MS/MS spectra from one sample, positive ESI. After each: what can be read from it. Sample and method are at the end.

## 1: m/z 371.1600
strong (>30%): 120.0810 268.1332 [C17H18NO2+ loss of C3H5NO3]
Annotation: C20H23N2O5+; most likely C20H22N2O5 as [M+H]+. No structure assigned. Class: Carboxylic acids and derivatives. Retention time: 6.9 min.

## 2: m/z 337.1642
strong (>30%): 79.0549 [C6H7+] 81.0705 [C6H9+] 91.0547 [C7H7+] 93.0704 [C7H9+] 95.0496 [C6H7O+] 105.0703 [C8H9+] 107.0859 [C8H11+] 109.0652 [C7H9O+] 117.0701 [C9H9+] 119.0858 [C9H11+] 121.0650 [C8H9O+] 131.0856 [C10H11+] 133.1012 [C10H13+] 137.0599 [C8H9O2+] 175.1116 [C12H15O+ loss of C6H10O5] 259.1329 [C16H19O3+ loss of C2H6O3] 273.1017 273.1499 277.1433 [C16H21O4+ loss of C2H4O2] 301.1447 [C18H21O4+ loss of 2 H2O] 319.1551 [C18H23O5+ loss of H2O] 337.1646 [C18H25O6+ (precursor)]
Annotation: C18H25O6+; most likely C18H24O6 as [M+H]+. No structure assigned. Retention time: 6.9 min.
Structure candidates for C18H24O6 [M+H]+, most likely first: CC1C2OC(=O)C3C(=O)C(C)(O)OC2C2CCCCC2C1(C)C3=O: 0.06; cyclooctadecane-1,2,3,10,11,12-hexone, O=C1CCCCCCC(=O)C(=O)C(=O)CCCCCCC(=O)C1=O: 0.05; something else: 0.89

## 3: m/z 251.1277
strong (>30%): 125.0235 [C6H5O3+ loss of C8H14O] 193.0860 [C11H13O3+ loss of C3H6O] 209.1172 [C12H17O3+ loss of C2H2O] 251.1275 [C14H19O4+ (precursor)]
medium (5-30%): 83.0862 [C6H11+ loss of C8H8O4] 93.0704 [C7H9+ loss of C7H10O4] 95.0496 [C6H7O+ loss of C8H12O3] 95.0860 [C7H11+ loss of C7H8O4] 107.0859 [C8H11+ loss of C6H8O4] 109.1015 [C8H13+ loss of C6H6O4] 111.0808 [C7H11O+ loss of C7H8O3] 119.0857 [C9H11+ loss of C5H8O4] 121.1014 [C9H13+ loss of C5H6O4] 131.0856 [C10H11+ loss of C4H8O4] 133.1013 [C10H13+ loss of C4H6O4] 145.1013 [C11H13+ loss of C3H6O4] 149.0962 [C10H13O+ loss of C4H6O3] 153.0910 [C9H13O2+ loss of C5H6O2] 167.0704 [C9H11O3+ loss of C5H8O] 191.1066 [C12H15O2+ loss of C2H4O2] 233.1171 [C14H17O3+ loss of H2O] 233.1535
Annotation: Composition C14H19O4+; not identified further. Retention time: 6.9 min.

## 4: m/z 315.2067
strong (>30%): 147.0917 [C9H11N2+ loss of C10H16O2] 315.2053 [C19H27N2O2+ (precursor)]
medium (5-30%): 81.0705 [C6H9+] 86.0970 [C5H12N+] 91.0547 [C7H7+] 93.0704 [C7H9+] 105.0702 [C8H9+] 107.0860 [C8H11+] 109.0652 [C7H9O+] 109.1015 [C8H13+] 133.1013 [C10H13+ loss of C9H14N2O2] 297.1846
weak (<5%): 79.0549 95.0496 95.0861 119.0858 [C9H11+ loss of C10H16N2O2] 131.0858 [C10H11+ loss of C9H16N2O2] 135.0804 143.0857 145.1013 [C11H13+ loss of C8H14N2O2] 149.0961 157.1012
Annotation: Composition C19H27N2O2+; not identified further. Retention time: 7.0 min.

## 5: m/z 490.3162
strong (>30%): 110.0967 [C7H12N+] 472.3058 [C28H42NO5+ loss of H2O] 490.3163 [C28H44NO6+ (precursor)]
medium (5-30%): 93.0704 [C7H9+] 416.3159 [C26H42NO3+ loss of C2H2O3]
weak (<5%): 81.0704 91.0548 109.0652 454.2965
Annotation: Composition C28H44NO6+; not identified further. Retention time: 7.0 min.

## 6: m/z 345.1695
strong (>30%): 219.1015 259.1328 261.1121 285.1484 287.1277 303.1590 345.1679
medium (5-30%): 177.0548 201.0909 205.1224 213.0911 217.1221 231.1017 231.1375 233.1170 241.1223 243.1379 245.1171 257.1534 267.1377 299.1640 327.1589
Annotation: Unknown. Retention time: 7.0 min.

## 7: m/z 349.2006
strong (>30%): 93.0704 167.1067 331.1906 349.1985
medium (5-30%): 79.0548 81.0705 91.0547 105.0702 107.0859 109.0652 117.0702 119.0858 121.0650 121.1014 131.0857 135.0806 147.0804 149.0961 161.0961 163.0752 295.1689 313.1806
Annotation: Unassigned. Retention time: 7.0 min.

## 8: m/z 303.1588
strong (>30%): 285.1494 [C18H21O3+ loss of H2O] 303.1588 [C18H23O4+ (precursor)]
medium (5-30%): 79.0549 [C6H7+] 81.0705 [C6H9+] 91.0547 [C7H7+] 93.0704 [C7H9+] 95.0496 [C6H7O+] 95.0860 [C7H11+] 105.0703 [C8H9+ loss of C10H14O4] 107.0495 [C7H7O+ loss of C11H16O3] 107.0859 [C8H11+ loss of C10H12O4] 109.0652 [C7H9O+ loss of C11H14O3] 119.0858 [C9H11+ loss of C9H12O4] 129.0700 [C10H9+ loss of C8H14O4] 131.0856 [C10H11+ loss of C8H12O4] 133.0649 [C9H9O+ loss of C9H14O3] 145.1012 [C11H13+ loss of C7H10O4] 147.0803 [C10H11O+ loss of C8H12O3] 157.1011 [C12H13+ loss of C6H10O4] 161.0961 [C11H13O+ loss of C7H10O3] 175.1118 [C12H15O+ loss of C6H8O3] 257.1534 [C17H21O2+ loss of CH2O2]
Annotation: Composition C18H23O4+; not identified further. Possibly an in-source product of scan 6. Retention time: 7.0 min.

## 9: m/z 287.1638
strong (>30%): 107.0859 [C8H11+ loss of C10H12O3] 145.1013 [C11H13+ loss of C7H10O3] 173.0962 [C12H13O+ loss of C6H10O2] 269.1281 269.1548 [C18H21O2+ loss of H2O] 287.1646 [C18H23O3+ (precursor)]
medium (5-30%): 79.0549 [C6H7+] 81.0706 [C6H9+] 91.0547 [C7H7+ loss of C11H16O3] 93.0705 [C7H9+ loss of C11H14O3] 95.0497 [C6H7O+ loss of C12H16O2] 105.0703 [C8H9+ loss of C10H14O3] 107.0495 [C7H7O+ loss of C11H16O2] 109.0652 [C7H9O+ loss of C11H14O2] 117.0701 [C9H9+ loss of C9H14O3] 119.0857 [C9H11+ loss of C9H12O3] 131.0857 [C10H11+ loss of C8H12O3] 143.0856 [C11H11+ loss of C7H12O3] 157.1012 [C12H13+ loss of C6H10O3] 227.1430 [C16H19O+ loss of C2H4O2] 231.1009 [C14H15O3+ loss of C4H8] 241.1579
Annotation: Composition C18H23O3+; not identified further. Retention time: 7.1 min.

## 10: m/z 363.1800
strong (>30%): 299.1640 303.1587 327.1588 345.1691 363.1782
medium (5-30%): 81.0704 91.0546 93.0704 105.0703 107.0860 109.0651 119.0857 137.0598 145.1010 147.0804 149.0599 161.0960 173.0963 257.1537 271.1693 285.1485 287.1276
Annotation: No confident match or formula. Retention time: 7.1 min.

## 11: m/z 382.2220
strong (>30%): 149.0599 [C9H9O2+] 191.0702 [C11H11O3+ loss of C9H21NO3] 221.1168 [C13H17O3+ loss of C7H15NO3] 273.1123 281.1384 [C15H21O5+ loss of C5H11NO] 293.1535 [C20H21O2+ loss of H11NO4] 311.1642 [C20H23O3+ loss of H9NO3] 329.1747 [C20H25O4+ loss of 2 H2O + NH3] 347.1855 [C20H27O5+ loss of H2O + NH3] 365.1968 [C20H29O6+ loss of NH3]
medium (5-30%): 101.0602 [C5H9O2+] 137.0963 [C9H13O+] 181.1223 [C11H17O2+] 203.1065 [C13H15O2+ loss of C7H17NO4] 227.1069 265.1587 [C19H21O+ loss of CH11NO5] 269.1536 [C18H21O2+ loss of C2H11NO4] 283.1691 [C19H23O2+ loss of CH9NO4] 287.1646 [C18H23O3+ loss of C2H9NO3] 291.1227 309.1331 [C16H21O6+ loss of C4H11N] 346.1715
Annotation: C20H32NO6+; most likely C20H28O6 as [M+NH4]+. No structure assigned. Retention time: 7.1 min.

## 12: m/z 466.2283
strong (>30%): 87.0447 [C4H7O2+] 155.0704 [C8H11O3+] 173.0810 [C8H13O4+] 259.1177 [C12H19O6+]
medium (5-30%): 86.0971 105.0550 [C4H9O3+] 191.0916 [C8H15O5+] 241.1063 277.1282 [C12H21O7+ loss of C8H15NO4] 345.1545 [C16H25O8+ loss of C4H11NO3] 363.1652 [C16H27O9+ loss of C4H9NO2]
weak (<5%): 81.0706 91.0548 93.0704 105.0701 107.0862 109.0654 119.0859 431.2109
Annotation: Composition C20H36NO11+; not identified further. Class: Carboxylic acids and derivatives. Retention time: 7.2 min.

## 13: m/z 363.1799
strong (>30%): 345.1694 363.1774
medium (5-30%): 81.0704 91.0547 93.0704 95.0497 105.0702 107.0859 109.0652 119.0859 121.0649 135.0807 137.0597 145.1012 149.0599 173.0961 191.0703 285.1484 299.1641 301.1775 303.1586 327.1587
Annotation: No annotation. Retention time: 7.2 min.

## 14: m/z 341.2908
strong (>30%): 152.1434 [C10H18N+ loss of C8H19N3O2] 341.2910 [C18H37N4O2+ (precursor)]
medium (5-30%): 81.0705 [C6H9+] 91.0547 [C7H7+] 93.0703 [C7H9+] 95.0860 [C7H11+] 105.0703 [C8H9+] 109.0652 [C7H9O+] 153.1274 [C10H17O+ loss of C8H20N4O] 170.1540 [C10H20NO+ loss of C8H17N3O] 212.1758 [C11H22N3O+ loss of C7H15NO] 226.1913 [C12H24N3O+ loss of C6H13NO] 250.2167 [C16H28NO+ loss of C2H9N3O] 267.2430 [C16H31N2O+ loss of C2H6N2O] 268.2270 [C16H30NO2+ loss of C2H7N3] 293.2218 310.2489 [C17H32N3O2+ loss of CH5N] 324.2644 [C18H34N3O2+ loss of NH3]
weak (<5%): 79.0548 [C6H7+] 107.0860 [C8H11+] 117.0702 [C9H9+] 131.0856 [C10H11+]
Annotation: Composition C18H37N4O2+; not identified further. Retention time: 7.2 min.

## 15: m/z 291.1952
strong (>30%): 107.0859 [C8H11+ loss of C10H16O3] 111.0808 119.0858 [C9H11+ loss of C9H16O3] 175.1118 [C12H15O+ loss of C6H12O2] 233.1536 [C15H21O2+ loss of C3H6O] 273.1848 [C18H25O2+ loss of H2O] 291.1957 [C18H27O3+ (precursor)]
medium (5-30%): 81.0705 [C6H9+] 93.0704 [C7H9+ loss of C11H18O3] 95.0497 [C6H7O+ loss of C12H20O2] 95.0860 [C7H11+ loss of C11H16O3] 97.0652 [C6H9O+ loss of C12H18O2] 105.0703 [C8H9+ loss of C10H18O3] 121.1015 [C9H13+ loss of C9H14O3] 133.1014 [C10H13+ loss of C8H14O3] 145.1013 [C11H13+ loss of C7H14O3] 157.1013 [C12H13+ loss of C6H14O3] 171.1167 [C13H15+ loss of C5H12O3] 173.0962 [C12H13O+ loss of C6H14O2] 215.1437 [C15H19O+ loss of C3H8O2] 255.1746 [C18H23O+ loss of 2 H2O] 273.1497
Annotation: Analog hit: Dihydroartemisinin | CC1CCC2C(C)C(O)OC3OC4(C)CCC1C32OO4 | [M+H-2H2O]+ | delta +42.0470 | +C3H6. That gives C18H27O3+. The formula is firmer than the structure. Retention time: 7.3 min.

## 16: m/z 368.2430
strong (>30%): 81.0705 [C6H9+] 91.0547 [C7H7+] 93.0704 [C7H9+] 95.0860 [C7H11+] 105.0703 [C8H9+] 107.0859 [C8H11+] 117.0701 [C9H9+] 119.0858 [C9H11+] 129.0701 [C10H9+] 131.0857 [C10H11+] 143.0857 [C11H11+] 145.1013 [C11H13+] 149.0962 [C10H13O+] 157.1013 [C12H13+] 159.1168 [C12H15+] 169.1011 [C13H13+ loss of C7H21NO5] 171.1167 [C13H15+ loss of C7H19NO5] 213.1273 279.1744 [C20H23O+ loss of H11NO4] 297.1848 [C20H25O2+ loss of H9NO3] 315.1957 [C20H27O3+ loss of 2 H2O + NH3] 333.1694
Annotation: C20H34NO5+; most likely C20H30O5 as [M+NH4]+. No structure assigned. Retention time: 7.4 min.
Structure candidates for C20H30O5 [M+NH4]+, most likely first: TXA3, CCC=CCC(O)C=CC1OC2CC(O2)C1CC=CCCCC(=O)O: 0.15; something else: 0.85

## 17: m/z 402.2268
strong (>30%): 91.0548 [C7H7+] 135.0806 [C9H11O+] 161.0962 [C11H13O+] 169.1011 [C13H13+] 384.2175 [C23H30NO4+ loss of H2O] 402.2304 [C23H32NO5+ (precursor)]
medium (5-30%): 105.0703 [C8H9+] 107.0859 [C8H11+] 117.0703 [C9H9+] 119.0858 [C9H11+] 120.0811 129.0701 [C10H9+] 131.0858 [C10H11+] 141.0699 [C11H9+] 147.0806 [C10H11O+] 157.1012 [C12H13+] 178.0863 [C10H12NO2+] 181.1010 [C14H13+] 187.1116 [C13H15O+] 291.1748 [C21H23O+ loss of C2H9NO4] 308.2013 [C21H26NO+ loss of C2H6O4] 366.2073 [C23H28NO3+ loss of 2 H2O]
Annotation: Composition C23H32NO5+; not identified further. Retention time: 7.7 min.

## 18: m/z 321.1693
strong (>30%): 79.0548 [C6H7+] 81.0705 [C6H9+] 83.0497 [C5H7O+] 91.0548 [C7H7+] 95.0497 [C6H7O+] 105.0703 [C8H9+] 107.0495 [C7H7O+] 109.0651 [C7H9O+] 111.0444 [C6H7O2+] 117.0702 [C9H9+] 119.0858 [C9H11+] 129.0699 [C10H9+ loss of C8H16O5] 131.0856 [C10H11+ loss of C8H14O5] 145.1012 [C11H13+ loss of C7H12O5] 159.0805 [C11H11O+ loss of C7H14O4] 159.1167 [C12H15+ loss of C6H10O5] 173.0962 [C12H13O+ loss of C6H12O4] 201.0910 [C13H13O2+ loss of C5H12O3] 303.1592 [C18H23O4+ loss of H2O] 321.1684 [C18H25O5+ (precursor)]
medium (5-30%): 133.1013 [C10H13+ loss of C8H12O5] 155.0855 [C12H11+ loss of C6H14O5]
Annotation: Composition C18H25O5+; not identified further. Retention time: 7.7 min.

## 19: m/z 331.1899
strong (>30%): 105.0703 [C8H9+] 313.1801 [C20H25O3+ loss of H2O] 331.1895 [C20H27O4+ (precursor)]
medium (5-30%): 79.0549 [C6H7+] 81.0705 [C6H9+] 91.0547 [C7H7+] 93.0704 [C7H9+] 95.0861 [C7H11+] 107.0859 [C8H11+] 109.0651 [C7H9O+] 119.0858 [C9H11+] 121.0651 [C8H9O+] 131.0856 [C10H11+] 135.0806 [C9H11O+ loss of C11H16O3] 145.1012 [C11H13+ loss of C9H14O4] 147.0805 [C10H11O+ loss of C10H16O3] 149.0962 [C10H13O+ loss of C10H14O3] 157.1012 [C12H13+ loss of C8H14O4] 159.0806 [C11H11O+ loss of C9H16O3] 161.0961 [C11H13O+ loss of C9H14O3] 255.1377 [C17H19O2+ loss of C3H8O2] 295.1897
Annotation: Composition C20H27O4+; not identified further. Retention time: 7.8 min.

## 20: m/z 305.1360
strong (>30%): 305.1360 [C15H22NaO5+ (precursor)]
medium (5-30%): 79.0548 [C6H7+] 81.0705 [C6H9+] 91.0548 [C7H7+] 93.0704 [C7H9+] 109.0651 [C7H9O+ loss of C8H13NaO4] 119.0858 [C9H11+ loss of C6H11NaO5] 205.0859 [C12H13O3+ loss of C3H9NaO2] 245.1152 [C13H18NaO3+ loss of C2H4O2] 245.1535 246.1364 257.1283 287.1641
weak (<5%): 105.0702 [C8H9+] 107.0495 [C7H7O+ loss of C8H15NaO4] 107.0860 [C8H11+ loss of C7H11NaO5] 117.0701 [C9H9+ loss of C6H13NaO5] 121.1015 [C9H13+ loss of C6H9NaO5] 131.0857 [C10H11+ loss of C5H11NaO5] 145.1013 [C11H13+ loss of C4H9NaO5] 149.0962 [C10H13O+ loss of C5H9NaO4] 269.1534
Annotation: C15H22NaO5+; most likely C15H22O5 as [M+Na]+. No structure assigned. Retention time: 7.8 min.

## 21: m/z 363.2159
strong (>30%): 81.0705 [C6H9+] 105.0703 [C8H9+] 119.0858 [C9H11+] 363.2145 [C21H31O5+ (precursor)]
medium (5-30%): 79.0549 [C6H7+] 91.0547 [C7H7+] 93.0704 [C7H9+] 101.0602 109.0651 [C7H9O+] 117.0701 [C9H9+] 121.0650 [C8H9O+] 129.0549 131.0856 [C10H11+] 133.0649 135.0805 [C9H11O+] 145.0648 [C10H9O+] 145.1013 [C11H13+] 147.0806 [C10H11O+] 159.0804 [C11H11O+] 201.1275 327.1584 345.1693
Annotation: Formula C21H30O5, ion [M+H]+. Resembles Hydrocortisone (OCC(=O)C1(O)CCC2C3CCC4=CC(=O)CCC4(C)C3C(O)CC21C) but not peak for peak; possibly an isomer. Belongs to Steroids and steroid derivatives. Retention time: 7.9 min.

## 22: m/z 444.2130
strong (>30%): 234.1125 [C13H16NO3+]
medium (5-30%): 135.0805 [C9H11O+] 161.0962 [C11H13O+] 173.0962 [C12H13O+] 427.1863 [C23H27N2O6+ loss of NH3]
weak (<5%): 100.0397 147.0804 [C10H11O+]
Annotation: Composition C23H30N3O6+; not identified further. Class: Benzene and substituted derivatives. Retention time: 8.0 min.

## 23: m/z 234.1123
strong (>30%): 135.0806 [C9H11O+ loss of C4H5NO2] 161.0961 [C11H13O+ loss of C2H3NO2] 173.0962 [C12H13O+ loss of CH3NO2] 234.1124 [C13H16NO3+ (precursor)]
medium (5-30%): 91.0546 [C7H7+ loss of C6H9NO3] 100.0398 [C4H6NO2+ loss of C9H10O] 105.0702 [C8H9+ loss of C5H7NO3] 107.0496 [C7H7O+ loss of C6H9NO2] 117.0702 [C9H9+ loss of C4H7NO3] 119.0857 [C9H11+ loss of C4H5NO3] 143.0855 [C11H11+ loss of C2H5NO3] 145.0648 [C10H9O+ loss of C3H7NO2] 145.1013 [C11H13+ loss of C2H3NO3] 147.0805 [C10H11O+ loss of C3H5NO2] 155.0855 [C12H11+ loss of CH5NO3]
weak (<5%): 95.0496 [C6H7O+ loss of C7H9NO2] 131.0493 [C9H7O+ loss of C4H9NO2] 131.0856 [C10H11+ loss of C3H5NO3] 133.0653 133.1012 [C10H13+ loss of C3H3NO3] 158.0729 216.1473
Annotation: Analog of Metaxalone (Cc1cc(C)cc(OCC2CNC(=O)O2)c1); mass difference +12.0000, +C. So [M+H]+ of C13H15NO3. The link is tentative. Possibly an in-source product of scan 22. Retention time: 8.0 min.

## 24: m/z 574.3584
strong (>30%): 104.1074 [C5H14NO+] 574.3591 [C29H52NO10+ (precursor)]
medium (5-30%): 86.0970 [C5H12N+] 132.1021 [C6H14NO2+]
Annotation: Formula only (level 4): C29H51NO10, [M+H]+. Retention time: 8.1 min.

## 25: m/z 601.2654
strong (>30%): 241.1335 [C15H17N2O+] 255.1491 [C16H19N2O+] 273.1233 [C15H17N2O3+] 315.1338 [C17H19N2O4+] 515.2654 [C30H35N4O4+ loss of C3H2O3] 557.2761 [C32H37N4O5+ loss of CO2]
medium (5-30%): 213.1388 [C14H17N2+] 226.1094 255.1128 [C15H15N2O2+] 275.1390 [C15H19N2O3+] 297.1232 [C17H17N2O3+] 303.1338 [C16H19N2O4+] 317.1494 [C17H21N2O4+] 601.2587
weak (<5%): 213.1040 253.1338 [C16H17N2O+] 299.1388 [C17H19N2O3+] 359.1235 [C18H19N2O6+] 486.2273 [C30H32NO5+ loss of C3H5N3O2] 497.2542 498.2378 [C30H32N3O4+ loss of C3H5NO3] 539.2657 [C32H35N4O4+ loss of CH2O3]
Annotation: C33H37N4O7+; most likely C33H36N4O7 as [M+H]+. No structure assigned. Class: Tetrapyrroles and derivatives. Retention time: 8.1 min.

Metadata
Species named by the depositors: Lingulodinium
Mass spectrometer: Q Exactive
Setting: coastal pier, red tide bloom
Method: positive mode
Material: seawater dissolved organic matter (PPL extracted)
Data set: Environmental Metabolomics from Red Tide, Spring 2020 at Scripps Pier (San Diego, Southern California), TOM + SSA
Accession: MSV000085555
